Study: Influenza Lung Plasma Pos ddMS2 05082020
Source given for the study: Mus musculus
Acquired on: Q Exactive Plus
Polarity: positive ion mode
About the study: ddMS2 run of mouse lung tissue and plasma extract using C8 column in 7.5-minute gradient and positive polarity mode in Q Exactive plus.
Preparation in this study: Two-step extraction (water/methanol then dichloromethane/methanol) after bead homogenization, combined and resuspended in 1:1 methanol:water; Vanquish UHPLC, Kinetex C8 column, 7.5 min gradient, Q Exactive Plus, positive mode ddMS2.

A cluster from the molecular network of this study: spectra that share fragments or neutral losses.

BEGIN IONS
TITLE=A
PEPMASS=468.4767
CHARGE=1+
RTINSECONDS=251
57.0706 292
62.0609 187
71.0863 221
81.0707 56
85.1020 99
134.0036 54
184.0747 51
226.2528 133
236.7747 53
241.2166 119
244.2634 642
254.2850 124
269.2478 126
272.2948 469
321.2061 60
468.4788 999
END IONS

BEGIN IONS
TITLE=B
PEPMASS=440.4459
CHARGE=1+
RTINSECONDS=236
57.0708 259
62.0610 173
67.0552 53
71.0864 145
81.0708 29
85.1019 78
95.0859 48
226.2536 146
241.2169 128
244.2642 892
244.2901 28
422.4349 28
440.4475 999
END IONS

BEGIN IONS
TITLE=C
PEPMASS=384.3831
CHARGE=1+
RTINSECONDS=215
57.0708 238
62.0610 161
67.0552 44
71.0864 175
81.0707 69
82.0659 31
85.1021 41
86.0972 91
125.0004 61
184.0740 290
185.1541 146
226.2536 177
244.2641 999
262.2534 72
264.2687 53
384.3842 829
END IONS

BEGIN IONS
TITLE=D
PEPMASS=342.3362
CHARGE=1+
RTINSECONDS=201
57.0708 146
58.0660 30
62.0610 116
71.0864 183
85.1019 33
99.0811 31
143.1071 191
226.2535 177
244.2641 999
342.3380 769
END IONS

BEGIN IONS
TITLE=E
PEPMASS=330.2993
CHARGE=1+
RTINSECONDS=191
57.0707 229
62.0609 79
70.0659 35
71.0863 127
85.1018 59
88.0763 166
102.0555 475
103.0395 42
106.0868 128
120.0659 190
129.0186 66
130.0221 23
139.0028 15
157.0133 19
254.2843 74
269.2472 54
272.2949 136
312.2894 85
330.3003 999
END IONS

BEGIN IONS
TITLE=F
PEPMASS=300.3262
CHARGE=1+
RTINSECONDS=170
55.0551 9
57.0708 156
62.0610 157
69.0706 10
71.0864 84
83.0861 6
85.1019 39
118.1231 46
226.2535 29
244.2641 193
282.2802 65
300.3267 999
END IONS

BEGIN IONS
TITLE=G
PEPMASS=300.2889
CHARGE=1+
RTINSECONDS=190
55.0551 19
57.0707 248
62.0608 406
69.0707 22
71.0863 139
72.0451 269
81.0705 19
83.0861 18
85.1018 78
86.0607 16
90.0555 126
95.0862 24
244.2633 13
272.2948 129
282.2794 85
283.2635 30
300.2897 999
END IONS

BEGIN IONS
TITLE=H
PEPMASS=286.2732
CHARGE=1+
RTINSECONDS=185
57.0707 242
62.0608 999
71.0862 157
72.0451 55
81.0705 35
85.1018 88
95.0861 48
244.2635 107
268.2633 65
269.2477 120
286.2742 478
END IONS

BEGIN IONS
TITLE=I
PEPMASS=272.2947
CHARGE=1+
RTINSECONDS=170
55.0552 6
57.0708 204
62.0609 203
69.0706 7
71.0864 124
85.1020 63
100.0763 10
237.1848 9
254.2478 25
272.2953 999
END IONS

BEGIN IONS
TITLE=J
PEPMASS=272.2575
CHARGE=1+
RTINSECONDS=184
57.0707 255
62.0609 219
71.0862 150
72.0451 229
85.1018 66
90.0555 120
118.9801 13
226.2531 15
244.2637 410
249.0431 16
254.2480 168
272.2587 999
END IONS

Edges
G vs H: delta m/z 14.0157, +CH2
H vs I: delta m/z 13.9785, +O -H2
H vs J: delta m/z 14.0157, +CH2
E vs G: delta m/z 30.0104, +CH2O
F vs I: delta m/z 28.0314, +C2H4
B vs F: delta m/z 140.1197, +C9H16O
B vs D: delta m/z 98.1096, +C7H14
B vs C: delta m/z 56.0627, +C4H8
A vs D: delta m/z 126.1405, +C9H18

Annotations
H: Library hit: Pentadecanoyl Ethanolamide; C17H35NO2; [M+H]+; CCCCCCCCCCCCCCC(=O)NCCO. Chain, branch and double-bond positions are not determined.
G: Level 3: NAE 16:0 | C18H37NO2 | [M+H]+. Branching and the place of the chain on the backbone are not determined.
I: Ion C17H38NO+, likely [M+H]+ of C17H37NO; structure open.
J: Level 3: NAE 14:0 | C16H33NO2 | [M+H]+. Branching and the place of the chain on the backbone are not determined.
E: Composition C19H40NO3+; not identified further. Likely class: Fatty Acyls. Estimated probability 0.99.
F: Composition C19H42NO+; not identified further. Likely class: Organonitrogen compounds.
B: Ion C28H58NO2+, likely [M+H]+ of C28H57NO2; structure open. Likely class: Fatty Acyls. Estimated probability 0.87.
D: Ion C21H44NO2+, likely [M+H]+ of C21H43NO2; structure open. Estimated probability 0.99.
C: Ion C24H50NO2+, likely [M+H]+ of C24H49NO2; structure open. Estimated probability 0.95.
A: Tentative composition C30H62NO2+.
